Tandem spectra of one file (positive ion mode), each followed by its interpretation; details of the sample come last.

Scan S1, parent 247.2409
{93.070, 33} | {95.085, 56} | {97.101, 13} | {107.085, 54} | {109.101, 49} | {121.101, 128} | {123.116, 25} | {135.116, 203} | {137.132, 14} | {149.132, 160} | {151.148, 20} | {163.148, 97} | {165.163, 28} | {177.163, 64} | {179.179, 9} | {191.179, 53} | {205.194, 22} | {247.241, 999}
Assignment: Ion formula C18H31+; adduct and structure open. Retention 34.7 min.
Assigned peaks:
- m/z 247.241 C18H31+ precursor
- m/z 205.194 C15H25+ (loss of C3H6)
- m/z 191.179 C14H23+ (loss of C4H8)
- m/z 179.179 C13H23+ (loss of C5H8)
- m/z 177.163 C13H21+ (loss of C5H10)
- m/z 165.163 C12H21+ (loss of C6H10)
- m/z 163.148 C12H19+ (loss of C6H12)
- m/z 151.148 C11H19+ (loss of C7H12)
- m/z 149.132 C11H17+ (loss of C7H14)
- m/z 137.132 C10H17+
- m/z 135.116 C10H15+
- m/z 123.116 C9H15+
- m/z 121.101 C9H13+
- m/z 109.101 C8H13+
- m/z 107.085 C8H11+
- m/z 97.101 C7H13+
- m/z 95.085 C7H11+
- m/z 93.070 C7H9+

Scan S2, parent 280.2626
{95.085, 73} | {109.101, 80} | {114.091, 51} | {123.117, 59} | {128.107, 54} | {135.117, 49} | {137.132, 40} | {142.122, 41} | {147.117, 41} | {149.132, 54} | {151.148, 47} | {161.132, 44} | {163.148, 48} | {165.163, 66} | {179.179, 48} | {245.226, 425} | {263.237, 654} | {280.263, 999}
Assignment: Ion formula C18H34NO+; adduct and structure open. Likely class: Fatty Acyls. Retention 38.9 min.
Assigned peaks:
- m/z 280.263 C18H34NO+ precursor
- m/z 263.237 C18H31O+ (loss of NH3)
- m/z 245.226 C18H29+ (loss of H2O + NH3)
- m/z 179.179 C13H23+
- m/z 165.163 C12H21+
- m/z 163.148 C12H19+
- m/z 151.148 C11H19+
- m/z 149.132 C11H17+
- m/z 147.117 C11H15+
- m/z 142.122 C8H16NO+
- m/z 137.132 C10H17+
- m/z 135.117 C10H15+
- m/z 128.107 C7H14NO+
- m/z 123.117 C9H15+
- m/z 114.091 C6H12NO+
- m/z 109.101 C8H13+
- m/z 95.085 C7H11+

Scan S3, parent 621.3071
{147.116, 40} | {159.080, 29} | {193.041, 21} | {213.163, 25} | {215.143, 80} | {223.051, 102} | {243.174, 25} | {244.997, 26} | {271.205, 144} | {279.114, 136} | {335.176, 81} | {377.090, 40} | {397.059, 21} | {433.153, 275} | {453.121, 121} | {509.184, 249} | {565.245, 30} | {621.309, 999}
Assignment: Ion C33H51O7P2+, likely [M+H]+ of C33H50O7P2; structure open. Likely class: Benzene and substituted derivatives. Retention 36.0 min.
Assigned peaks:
- m/z 621.309 C33H51O7P2+ precursor
- m/z 565.245 C29H43O7P2+ (loss of C4H8)
- m/z 509.184 C25H35O7P2+
- m/z 453.121 C21H27O7P2+
- m/z 433.153 C19H31O7P2+
- m/z 397.059 C17H19O7P2+
- m/z 377.090 C15H23O7P2+
- m/z 335.176 C19H28O3P+
- m/z 279.114 C15H20O3P+
- m/z 271.205 C19H27O+
- m/z 244.997 C5H11O7P2+
- m/z 243.174 C17H23O+
- m/z 223.051 C11H12O3P+
- m/z 215.143 C15H19O+
- m/z 213.163 C16H21+
- m/z 159.080 C11H11O+
- m/z 147.116 C11H15+
Chance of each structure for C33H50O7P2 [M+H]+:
- CC(C)(C)c1ccc(OP2OCC3(CO2)COP(=O)(Oc2ccc(C(C)(C)C)cc2C(C)(C)C)OC3)c(C(C)(C)C)c1: 0.30
- CC(C)(C)c1ccc(OP2(=O)OCC3(CO2)COP(=O)(c2ccc(C(C)(C)C)cc2C(C)(C)C)OC3)c(C(C)(C)C)c1 (in silico): 0.04
- something else: 0.66

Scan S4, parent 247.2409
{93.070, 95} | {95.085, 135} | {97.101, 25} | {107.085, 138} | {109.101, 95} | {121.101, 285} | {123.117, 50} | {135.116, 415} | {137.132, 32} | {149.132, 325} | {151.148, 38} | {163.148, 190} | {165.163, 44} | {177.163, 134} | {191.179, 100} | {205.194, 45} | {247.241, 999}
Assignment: Ion formula C18H31+; adduct and structure open. Retention 39.6 min.
Assigned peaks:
- m/z 247.241 C18H31+ precursor
- m/z 205.194 C15H25+ (loss of C3H6)
- m/z 191.179 C14H23+ (loss of C4H8)
- m/z 177.163 C13H21+ (loss of C5H10)
- m/z 165.163 C12H21+ (loss of C6H10)
- m/z 163.148 C12H19+ (loss of C6H12)
- m/z 151.148 C11H19+ (loss of C7H12)
- m/z 149.132 C11H17+ (loss of C7H14)
- m/z 137.132 C10H17+
- m/z 135.116 C10H15+
- m/z 123.117 C9H15+
- m/z 121.101 C9H13+
- m/z 109.101 C8H13+
- m/z 107.085 C8H11+
- m/z 97.101 C7H13+
- m/z 95.085 C7H11+
- m/z 93.070 C7H9+

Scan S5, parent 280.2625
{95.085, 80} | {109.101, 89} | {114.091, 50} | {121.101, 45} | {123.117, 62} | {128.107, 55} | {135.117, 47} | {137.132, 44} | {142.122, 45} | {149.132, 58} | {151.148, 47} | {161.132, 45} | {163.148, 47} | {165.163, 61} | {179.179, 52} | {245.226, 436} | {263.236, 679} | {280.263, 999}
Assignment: Ion formula C18H34NO+; adduct and structure open. Likely class: Fatty Acyls. Retention 35.0 min.
Assigned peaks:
- m/z 280.263 C18H34NO+ precursor
- m/z 263.236 C18H31O+ (loss of NH3)
- m/z 245.226 C18H29+ (loss of H2O + NH3)
- m/z 179.179 C13H23+
- m/z 165.163 C12H21+
- m/z 163.148 C12H19+
- m/z 151.148 C11H19+
- m/z 149.132 C11H17+
- m/z 142.122 C8H16NO+
- m/z 137.132 C10H17+
- m/z 135.117 C10H15+
- m/z 128.107 C7H14NO+
- m/z 123.117 C9H15+
- m/z 121.101 C9H13+
- m/z 114.091 C6H12NO+
- m/z 109.101 C8H13+
- m/z 95.085 C7H11+

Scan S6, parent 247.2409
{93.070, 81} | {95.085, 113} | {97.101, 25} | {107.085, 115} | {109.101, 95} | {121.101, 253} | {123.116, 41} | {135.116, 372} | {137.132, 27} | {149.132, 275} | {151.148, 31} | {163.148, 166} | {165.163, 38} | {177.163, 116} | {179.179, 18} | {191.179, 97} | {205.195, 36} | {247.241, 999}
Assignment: Ion formula C18H31+; adduct and structure open. Retention 38.4 min.
Assigned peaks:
- m/z 247.241 C18H31+ precursor
- m/z 205.195 C15H25+ (loss of C3H6)
- m/z 191.179 C14H23+ (loss of C4H8)
- m/z 179.179 C13H23+ (loss of C5H8)
- m/z 177.163 C13H21+ (loss of C5H10)
- m/z 165.163 C12H21+ (loss of C6H10)
- m/z 163.148 C12H19+ (loss of C6H12)
- m/z 151.148 C11H19+ (loss of C7H12)
- m/z 149.132 C11H17+ (loss of C7H14)
- m/z 137.132 C10H17+
- m/z 135.116 C10H15+
- m/z 123.116 C9H15+
- m/z 121.101 C9H13+
- m/z 109.101 C8H13+
- m/z 107.085 C8H11+
- m/z 97.101 C7H13+
- m/z 95.085 C7H11+
- m/z 93.070 C7H9+

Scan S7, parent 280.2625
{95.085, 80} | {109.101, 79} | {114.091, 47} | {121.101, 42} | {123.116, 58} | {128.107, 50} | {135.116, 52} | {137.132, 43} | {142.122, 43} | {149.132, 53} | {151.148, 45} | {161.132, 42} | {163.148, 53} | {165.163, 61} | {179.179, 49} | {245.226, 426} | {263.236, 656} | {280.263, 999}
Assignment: Ion formula C18H34NO+; adduct and structure open. Likely class: Fatty Acyls. Retention 37.8 min.
Assigned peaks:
- m/z 280.263 C18H34NO+ precursor
- m/z 263.236 C18H31O+ (loss of NH3)
- m/z 245.226 C18H29+ (loss of H2O + NH3)
- m/z 179.179 C13H23+
- m/z 165.163 C12H21+
- m/z 163.148 C12H19+
- m/z 151.148 C11H19+
- m/z 149.132 C11H17+
- m/z 142.122 C8H16NO+
- m/z 137.132 C10H17+
- m/z 135.116 C10H15+
- m/z 128.107 C7H14NO+
- m/z 123.116 C9H15+
- m/z 121.101 C9H13+
- m/z 114.091 C6H12NO+
- m/z 109.101 C8H13+
- m/z 95.085 C7H11+

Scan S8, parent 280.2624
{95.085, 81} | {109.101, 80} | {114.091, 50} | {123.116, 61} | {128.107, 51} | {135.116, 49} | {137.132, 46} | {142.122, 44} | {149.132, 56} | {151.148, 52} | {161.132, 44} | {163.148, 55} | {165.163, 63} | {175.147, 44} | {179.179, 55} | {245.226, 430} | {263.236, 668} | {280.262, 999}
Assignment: Ion formula C18H34NO+; adduct and structure open. Likely class: Fatty Acyls. Retention 31.5 min.
Assigned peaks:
- m/z 280.262 C18H34NO+ precursor
- m/z 263.236 C18H31O+ (loss of NH3)
- m/z 245.226 C18H29+ (loss of H2O + NH3)
- m/z 179.179 C13H23+
- m/z 165.163 C12H21+
- m/z 163.148 C12H19+
- m/z 151.148 C11H19+
- m/z 149.132 C11H17+
- m/z 142.122 C8H16NO+
- m/z 137.132 C10H17+
- m/z 135.116 C10H15+
- m/z 128.107 C7H14NO+
- m/z 123.116 C9H15+
- m/z 114.091 C6H12NO+
- m/z 109.101 C8H13+
- m/z 95.085 C7H11+

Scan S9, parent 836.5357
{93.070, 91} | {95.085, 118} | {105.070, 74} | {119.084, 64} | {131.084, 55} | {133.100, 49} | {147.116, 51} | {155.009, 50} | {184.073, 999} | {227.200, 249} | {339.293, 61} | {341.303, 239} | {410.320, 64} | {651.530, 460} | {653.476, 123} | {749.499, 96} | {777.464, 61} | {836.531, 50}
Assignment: PS 40:6, C46H78NO10P, [M+H]+; phosphatidylserine by its class-specific fragments. Retention 35.7 min.
Assigned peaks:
- m/z 341.303 C21H41O3+
- m/z 227.200 C14H27O2+
- m/z 155.009 C3H8O5P+
- m/z 147.116 C11H15+
- m/z 133.100 C10H13+
- m/z 131.084 C10H11+
- m/z 119.084 C9H11+
- m/z 105.070 C8H9+
- m/z 95.085 C7H11+
- m/z 93.070 C7H9+

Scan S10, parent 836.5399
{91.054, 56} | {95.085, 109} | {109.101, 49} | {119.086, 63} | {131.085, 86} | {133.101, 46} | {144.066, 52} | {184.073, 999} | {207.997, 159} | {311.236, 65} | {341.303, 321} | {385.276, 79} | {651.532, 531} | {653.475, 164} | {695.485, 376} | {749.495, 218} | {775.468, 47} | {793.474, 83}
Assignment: [M+H]+ of PS 40:6, C46H78NO10P (rule-based lipid annotation). Retention 32.2 min.
Assigned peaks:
- m/z 341.303 C21H41O3+
- m/z 311.236 C22H31O+
- m/z 144.066 C6H10NO3+
- m/z 133.101 C10H13+
- m/z 131.085 C10H11+
- m/z 119.086 C9H11+
- m/z 109.101 C8H13+
- m/z 95.085 C7H11+
- m/z 91.054 C7H7+

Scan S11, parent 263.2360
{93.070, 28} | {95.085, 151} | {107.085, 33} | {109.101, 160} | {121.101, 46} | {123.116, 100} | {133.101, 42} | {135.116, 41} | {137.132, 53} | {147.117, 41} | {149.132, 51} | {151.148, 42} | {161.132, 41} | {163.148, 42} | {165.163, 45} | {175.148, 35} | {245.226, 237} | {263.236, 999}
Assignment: Ion formula C18H31O+; adduct and structure open. Likely class: Fatty Acyls. Retention 34.2 min.
Assigned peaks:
- m/z 263.236 C18H31O+ precursor
- m/z 245.226 C18H29+ (loss of H2O)
- m/z 175.148 C13H19+ (loss of C5H12O)
- m/z 165.163 C12H21+ (loss of C6H10O)
- m/z 163.148 C12H19+
- m/z 161.132 C12H17+
- m/z 151.148 C11H19+
- m/z 149.132 C11H17+
- m/z 147.117 C11H15+
- m/z 137.132 C10H17+
- m/z 135.116 C10H15+
- m/z 133.101 C10H13+
- m/z 123.116 C9H15+
- m/z 121.101 C9H13+
- m/z 109.101 C8H13+
- m/z 107.085 C8H11+
- m/z 95.085 C7H11+
- m/z 93.070 C7H9+

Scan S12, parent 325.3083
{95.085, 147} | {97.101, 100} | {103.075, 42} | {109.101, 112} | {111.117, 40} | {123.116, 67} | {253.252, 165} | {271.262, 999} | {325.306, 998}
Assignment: Ion formula C21H41O2+; adduct and structure open. Retention 35.1 min.
Assigned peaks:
- m/z 325.306 C21H41O2+ precursor
- m/z 271.262 C17H35O2+ (loss of C4H6)
- m/z 253.252 C17H33O+ (loss of C4H8O)
- m/z 123.116 C9H15+
- m/z 111.117 C8H15+
- m/z 109.101 C8H13+
- m/z 103.075 C5H11O2+
- m/z 97.101 C7H13+
- m/z 95.085 C7H11+
Chance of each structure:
- cyclobutyl heptadecanoate, CCCCCCCCCCCCCCCCC(=O)OC1CCC1 as [M+H]+: 0.18
- CCCCCCCCCCCCCCCCC(=O)OC(C)C(C)O as [M+H-H2O]+: 0.03
- something else: 0.79

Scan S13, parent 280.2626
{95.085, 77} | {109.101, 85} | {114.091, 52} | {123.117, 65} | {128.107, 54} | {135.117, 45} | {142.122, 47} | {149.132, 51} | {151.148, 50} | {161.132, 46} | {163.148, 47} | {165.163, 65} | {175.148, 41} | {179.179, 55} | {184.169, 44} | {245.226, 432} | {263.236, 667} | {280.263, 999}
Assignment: Ion formula C18H34NO+; adduct and structure open. Likely class: Fatty Acyls. Retention 33.9 min.
Assigned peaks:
- m/z 280.263 C18H34NO+ precursor
- m/z 263.236 C18H31O+ (loss of NH3)
- m/z 245.226 C18H29+ (loss of H2O + NH3)
- m/z 184.169 C11H22NO+ (loss of C7H12)
- m/z 179.179 C13H23+
- m/z 165.163 C12H21+
- m/z 163.148 C12H19+
- m/z 151.148 C11H19+
- m/z 149.132 C11H17+
- m/z 142.122 C8H16NO+
- m/z 135.117 C10H15+
- m/z 128.107 C7H14NO+
- m/z 123.117 C9H15+
- m/z 114.091 C6H12NO+
- m/z 109.101 C8H13+
- m/z 95.085 C7H11+

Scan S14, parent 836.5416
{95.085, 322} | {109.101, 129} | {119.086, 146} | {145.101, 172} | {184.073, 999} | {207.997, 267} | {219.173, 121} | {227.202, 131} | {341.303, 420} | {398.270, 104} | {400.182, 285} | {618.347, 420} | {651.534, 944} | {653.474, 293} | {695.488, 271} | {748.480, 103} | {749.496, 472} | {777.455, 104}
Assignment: Lipid: PS 40:6 (C46H78NO10P, [M+H]+). Retention 33.4 min.
Assigned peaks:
- m/z 748.480 C46H69O6P+•
- m/z 695.488 C43H67O7+
- m/z 651.534 C43H71O4+
- m/z 341.303 C21H41O3+
- m/z 219.173 C15H23O+
- m/z 145.101 C11H13+
- m/z 119.086 C9H11+
- m/z 109.101 C8H13+
- m/z 95.085 C7H11+

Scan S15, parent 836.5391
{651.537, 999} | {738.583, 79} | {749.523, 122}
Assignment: PS 40:6, C46H78NO10P, [M+H]+; phosphatidylserine by its class-specific fragments. Retention 38.9 min.
Assigned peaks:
- m/z 749.523 C46H71NO7+•

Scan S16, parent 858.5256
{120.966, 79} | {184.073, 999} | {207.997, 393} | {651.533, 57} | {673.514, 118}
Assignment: Ion formula C46H78NNaO10P+; adduct and structure open. Likely class: Glycerophospholipids. Retention 34.1 min.
Assigned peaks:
- m/z 207.997 C3H8NNaO6P+

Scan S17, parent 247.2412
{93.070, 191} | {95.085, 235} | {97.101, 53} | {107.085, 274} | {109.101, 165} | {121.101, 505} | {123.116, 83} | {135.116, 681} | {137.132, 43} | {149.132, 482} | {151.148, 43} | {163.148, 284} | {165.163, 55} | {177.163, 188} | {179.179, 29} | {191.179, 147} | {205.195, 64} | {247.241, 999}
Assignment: Ion formula C18H31+; adduct and structure open. Retention 37.3 min.
Assigned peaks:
- m/z 247.241 C18H31+ precursor
- m/z 205.195 C15H25+ (loss of C3H6)
- m/z 191.179 C14H23+ (loss of C4H8)
- m/z 179.179 C13H23+ (loss of C5H8)
- m/z 177.163 C13H21+ (loss of C5H10)
- m/z 165.163 C12H21+ (loss of C6H10)
- m/z 163.148 C12H19+ (loss of C6H12)
- m/z 151.148 C11H19+ (loss of C7H12)
- m/z 149.132 C11H17+ (loss of C7H14)
- m/z 137.132 C10H17+
- m/z 135.116 C10H15+
- m/z 123.116 C9H15+
- m/z 121.101 C9H13+
- m/z 109.101 C8H13+
- m/z 107.085 C8H11+
- m/z 97.101 C7H13+
- m/z 95.085 C7H11+
- m/z 93.070 C7H9+

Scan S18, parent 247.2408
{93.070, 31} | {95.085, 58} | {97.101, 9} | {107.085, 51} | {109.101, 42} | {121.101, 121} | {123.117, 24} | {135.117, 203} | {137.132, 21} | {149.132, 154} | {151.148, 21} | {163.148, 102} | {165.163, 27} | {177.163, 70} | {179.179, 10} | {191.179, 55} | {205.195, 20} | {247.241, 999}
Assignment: Ion formula C18H31+; adduct and structure open. Retention 32.5 min.
Assigned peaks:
- m/z 247.241 C18H31+ precursor
- m/z 205.195 C15H25+ (loss of C3H6)
- m/z 191.179 C14H23+ (loss of C4H8)
- m/z 179.179 C13H23+ (loss of C5H8)
- m/z 177.163 C13H21+ (loss of C5H10)
- m/z 165.163 C12H21+ (loss of C6H10)
- m/z 163.148 C12H19+ (loss of C6H12)
- m/z 151.148 C11H19+ (loss of C7H12)
- m/z 149.132 C11H17+ (loss of C7H14)
- m/z 137.132 C10H17+
- m/z 135.117 C10H15+
- m/z 123.117 C9H15+
- m/z 121.101 C9H13+
- m/z 109.101 C8H13+
- m/z 107.085 C8H11+
- m/z 97.101 C7H13+
- m/z 95.085 C7H11+
- m/z 93.070 C7H9+

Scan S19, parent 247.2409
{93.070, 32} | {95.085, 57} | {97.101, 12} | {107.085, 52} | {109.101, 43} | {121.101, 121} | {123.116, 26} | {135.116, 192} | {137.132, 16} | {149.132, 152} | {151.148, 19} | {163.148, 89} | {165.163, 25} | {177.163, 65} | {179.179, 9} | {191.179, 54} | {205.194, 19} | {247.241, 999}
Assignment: Ion formula C18H31+; adduct and structure open. Retention 33.6 min.
Assigned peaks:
- m/z 247.241 C18H31+ precursor
- m/z 205.194 C15H25+ (loss of C3H6)
- m/z 191.179 C14H23+ (loss of C4H8)
- m/z 179.179 C13H23+ (loss of C5H8)
- m/z 177.163 C13H21+ (loss of C5H10)
- m/z 165.163 C12H21+ (loss of C6H10)
- m/z 163.148 C12H19+ (loss of C6H12)
- m/z 151.148 C11H19+ (loss of C7H12)
- m/z 149.132 C11H17+ (loss of C7H14)
- m/z 137.132 C10H17+
- m/z 135.116 C10H15+
- m/z 123.116 C9H15+
- m/z 121.101 C9H13+
- m/z 109.101 C8H13+
- m/z 107.085 C8H11+
- m/z 97.101 C7H13+
- m/z 95.085 C7H11+
- m/z 93.070 C7H9+

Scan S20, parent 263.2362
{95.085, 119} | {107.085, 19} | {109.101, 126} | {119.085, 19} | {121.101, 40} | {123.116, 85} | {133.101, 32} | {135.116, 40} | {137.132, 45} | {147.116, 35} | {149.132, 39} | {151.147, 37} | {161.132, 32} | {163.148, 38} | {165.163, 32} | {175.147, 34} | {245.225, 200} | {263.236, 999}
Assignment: Ion formula C18H31O+; adduct and structure open. Likely class: Fatty Acyls. Retention 33.1 min.
Assigned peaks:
- m/z 263.236 C18H31O+ precursor
- m/z 245.225 C18H29+ (loss of H2O)
- m/z 175.147 C13H19+ (loss of C5H12O)
- m/z 165.163 C12H21+ (loss of C6H10O)
- m/z 163.148 C12H19+
- m/z 161.132 C12H17+
- m/z 151.147 C11H19+
- m/z 149.132 C11H17+
- m/z 147.116 C11H15+
- m/z 137.132 C10H17+
- m/z 135.116 C10H15+
- m/z 133.101 C10H13+
- m/z 123.116 C9H15+
- m/z 121.101 C9H13+
- m/z 119.085 C9H11+
- m/z 109.101 C8H13+
- m/z 107.085 C8H11+
- m/z 95.085 C7H11+

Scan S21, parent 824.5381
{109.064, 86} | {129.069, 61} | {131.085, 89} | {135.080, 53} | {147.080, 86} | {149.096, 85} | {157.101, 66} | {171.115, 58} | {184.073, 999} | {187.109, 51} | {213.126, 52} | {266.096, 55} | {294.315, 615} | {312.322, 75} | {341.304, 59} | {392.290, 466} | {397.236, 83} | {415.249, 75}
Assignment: Ion formula C45H79NO10P+; adduct and structure open. Likely class: Glycerophospholipids. Retention 32.3 min.
Assigned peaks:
- m/z 397.236 C25H33O4+
- m/z 392.290 C20H43NO4P+
- m/z 341.304 C21H41O3+
- m/z 294.315 C20H40N+
- m/z 266.096 C20H12N+
- m/z 213.126 C15H17O+
- m/z 184.073 C5H15NO4P+
- m/z 157.101 C12H13+
- m/z 149.096 C10H13O+
- m/z 147.080 C10H11O+
- m/z 135.080 C9H11O+
- m/z 131.085 C10H11+
- m/z 129.069 C10H9+
- m/z 109.064 C7H9O+

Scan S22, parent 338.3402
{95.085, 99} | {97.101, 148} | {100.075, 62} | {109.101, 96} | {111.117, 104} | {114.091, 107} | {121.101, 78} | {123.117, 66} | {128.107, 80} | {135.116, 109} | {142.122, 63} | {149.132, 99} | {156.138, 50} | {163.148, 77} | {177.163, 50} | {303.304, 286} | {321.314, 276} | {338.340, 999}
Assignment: C22H43NO, seen as [M+H]+: FA 22:1 amide. Compound class: fatty acid amide. Retention 38.5 min.
Assigned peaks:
- m/z 338.340 C22H44NO+ precursor
- m/z 321.314 C22H41O+ (loss of NH3)
- m/z 303.304 C22H39+ (loss of H2O + NH3)
- m/z 177.163 C13H21+
- m/z 163.148 C12H19+
- m/z 156.138 C9H18NO+
- m/z 149.132 C11H17+
- m/z 142.122 C8H16NO+
- m/z 135.116 C10H15+
- m/z 128.107 C7H14NO+
- m/z 123.117 C9H15+
- m/z 121.101 C9H13+
- m/z 114.091 C6H12NO+
- m/z 111.117 C8H15+
- m/z 109.101 C8H13+
- m/z 100.075 C5H10NO+
- m/z 97.101 C7H13+
- m/z 95.085 C7H11+

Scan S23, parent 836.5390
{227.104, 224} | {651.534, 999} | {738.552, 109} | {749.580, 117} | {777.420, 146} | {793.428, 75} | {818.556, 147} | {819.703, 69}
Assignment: Lipid: PS 40:6 (C46H78NO10P, [M+H]+). Retention 34.5 min.
Assigned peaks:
- m/z 651.534 C43H71O4+
- m/z 227.104 C8H20O5P+

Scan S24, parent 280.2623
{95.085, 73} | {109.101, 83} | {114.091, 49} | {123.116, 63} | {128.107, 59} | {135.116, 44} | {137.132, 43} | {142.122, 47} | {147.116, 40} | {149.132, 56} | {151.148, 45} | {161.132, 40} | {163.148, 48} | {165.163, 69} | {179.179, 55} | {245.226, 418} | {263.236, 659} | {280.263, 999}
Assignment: Ion formula C18H34NO+; adduct and structure open. Likely class: Fatty Acyls. Retention 36.7 min.
Assigned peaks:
- m/z 280.263 C18H34NO+ precursor
- m/z 263.236 C18H31O+ (loss of NH3)
- m/z 245.226 C18H29+ (loss of H2O + NH3)
- m/z 179.179 C13H23+
- m/z 165.163 C12H21+
- m/z 163.148 C12H19+
- m/z 151.148 C11H19+
- m/z 149.132 C11H17+
- m/z 147.116 C11H15+
- m/z 142.122 C8H16NO+
- m/z 137.132 C10H17+
- m/z 135.116 C10H15+
- m/z 128.107 C7H14NO+
- m/z 123.116 C9H15+
- m/z 114.091 C6H12NO+
- m/z 109.101 C8H13+
- m/z 95.085 C7H11+

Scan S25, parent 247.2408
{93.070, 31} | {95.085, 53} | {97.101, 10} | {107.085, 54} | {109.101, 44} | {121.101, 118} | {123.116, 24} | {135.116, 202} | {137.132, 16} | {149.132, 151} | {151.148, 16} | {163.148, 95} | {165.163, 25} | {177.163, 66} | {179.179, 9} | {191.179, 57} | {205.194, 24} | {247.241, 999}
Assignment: Ion formula C18H31+; adduct and structure open. Retention 36.2 min.
Assigned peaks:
- m/z 247.241 C18H31+ precursor
- m/z 205.194 C15H25+ (loss of C3H6)
- m/z 191.179 C14H23+ (loss of C4H8)
- m/z 179.179 C13H23+ (loss of C5H8)
- m/z 177.163 C13H21+ (loss of C5H10)
- m/z 165.163 C12H21+ (loss of C6H10)
- m/z 163.148 C12H19+ (loss of C6H12)
- m/z 151.148 C11H19+ (loss of C7H12)
- m/z 149.132 C11H17+ (loss of C7H14)
- m/z 137.132 C10H17+
- m/z 135.116 C10H15+
- m/z 123.116 C9H15+
- m/z 121.101 C9H13+
- m/z 109.101 C8H13+
- m/z 107.085 C8H11+
- m/z 97.101 C7H13+
- m/z 95.085 C7H11+
- m/z 93.070 C7H9+

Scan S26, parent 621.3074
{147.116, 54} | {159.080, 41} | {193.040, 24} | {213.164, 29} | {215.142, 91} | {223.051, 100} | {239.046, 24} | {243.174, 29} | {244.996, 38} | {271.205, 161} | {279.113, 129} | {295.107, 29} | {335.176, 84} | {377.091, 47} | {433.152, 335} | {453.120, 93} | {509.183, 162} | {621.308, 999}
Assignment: Ion C33H51O7P2+, likely [M+H]+ of C33H50O7P2; structure open. Likely class: Benzene and substituted derivatives. Retention 39.3 min.
Assigned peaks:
- m/z 621.308 C33H51O7P2+ precursor
- m/z 509.183 C25H35O7P2+
- m/z 453.120 C21H27O7P2+
- m/z 433.152 C19H31O7P2+
- m/z 377.091 C15H23O7P2+
- m/z 335.176 C19H28O3P+
- m/z 279.113 C15H20O3P+
- m/z 271.205 C19H27O+
- m/z 244.996 C5H11O7P2+
- m/z 243.174 C17H23O+
- m/z 239.046 C11H12O4P+
- m/z 223.051 C11H12O3P+
- m/z 215.142 C15H19O+
- m/z 213.164 C16H21+
- m/z 159.080 C11H11O+
- m/z 147.116 C11H15+
Chance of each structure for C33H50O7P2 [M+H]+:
- CC(C)(C)c1ccc(OP2OCC3(CO2)COP(=O)(Oc2ccc(C(C)(C)C)cc2C(C)(C)C)OC3)c(C(C)(C)C)c1: 0.30
- CC(C)(C)c1ccc(OP2(=O)OCC3(CO2)COP(=O)(c2ccc(C(C)(C)C)cc2C(C)(C)C)OC3)c(C(C)(C)C)c1 (in silico): 0.04
- something else: 0.66

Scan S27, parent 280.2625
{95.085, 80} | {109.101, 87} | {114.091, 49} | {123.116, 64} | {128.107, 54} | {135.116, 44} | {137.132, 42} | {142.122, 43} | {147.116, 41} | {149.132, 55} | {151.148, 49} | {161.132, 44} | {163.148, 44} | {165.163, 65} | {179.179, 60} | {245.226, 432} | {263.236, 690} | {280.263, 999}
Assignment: Ion formula C18H34NO+; adduct and structure open. Likely class: Fatty Acyls. Retention 32.6 min.
Assigned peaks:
- m/z 280.263 C18H34NO+ precursor
- m/z 263.236 C18H31O+ (loss of NH3)
- m/z 245.226 C18H29+ (loss of H2O + NH3)
- m/z 179.179 C13H23+
- m/z 165.163 C12H21+
- m/z 163.148 C12H19+
- m/z 151.148 C11H19+
- m/z 149.132 C11H17+
- m/z 147.116 C11H15+
- m/z 142.122 C8H16NO+
- m/z 137.132 C10H17+
- m/z 135.116 C10H15+
- m/z 128.107 C7H14NO+
- m/z 123.116 C9H15+
- m/z 114.091 C6H12NO+
- m/z 109.101 C8H13+
- m/z 95.085 C7H11+

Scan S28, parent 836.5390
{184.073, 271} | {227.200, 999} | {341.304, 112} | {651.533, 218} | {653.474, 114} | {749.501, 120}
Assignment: Ion C46H79NO10P+, likely [M+H]+ of C46H78NO10P; structure open. Likely class: Glycerophospholipids. Retention 34.4 min.
Assigned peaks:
- m/z 341.304 C21H41O3+
- m/z 227.200 C14H27O2+
- m/z 184.073 C5H15NO4P+

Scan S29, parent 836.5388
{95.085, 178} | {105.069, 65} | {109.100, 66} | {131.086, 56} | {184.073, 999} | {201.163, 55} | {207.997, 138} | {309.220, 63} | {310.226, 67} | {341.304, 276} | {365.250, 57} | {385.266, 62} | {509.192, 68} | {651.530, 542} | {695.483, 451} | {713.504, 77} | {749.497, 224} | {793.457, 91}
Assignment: phosphatidylserine; PS 40:6; C46H78NO10P; [M+H]+. Only the total of carbons and double bonds is known. Retention 36.7 min.
Assigned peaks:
- m/z 509.192 C25H34O9P+
- m/z 341.304 C21H41O3+
- m/z 309.220 C22H29O+
- m/z 201.163 C15H21+
- m/z 131.086 C10H11+
- m/z 109.100 C8H13+
- m/z 105.069 C8H9+
- m/z 95.085 C7H11+

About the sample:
Source: Mus musculus
MS platform: LTQ Orbitrap Velos
Strain: C57BL/6J
Material: brain cortex
Time: 1 days
Method: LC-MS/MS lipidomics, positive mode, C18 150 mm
Extract: MPLEx chloroform/methanol, lipid phase
Treatment: West Nile virus E218A mutant
Study: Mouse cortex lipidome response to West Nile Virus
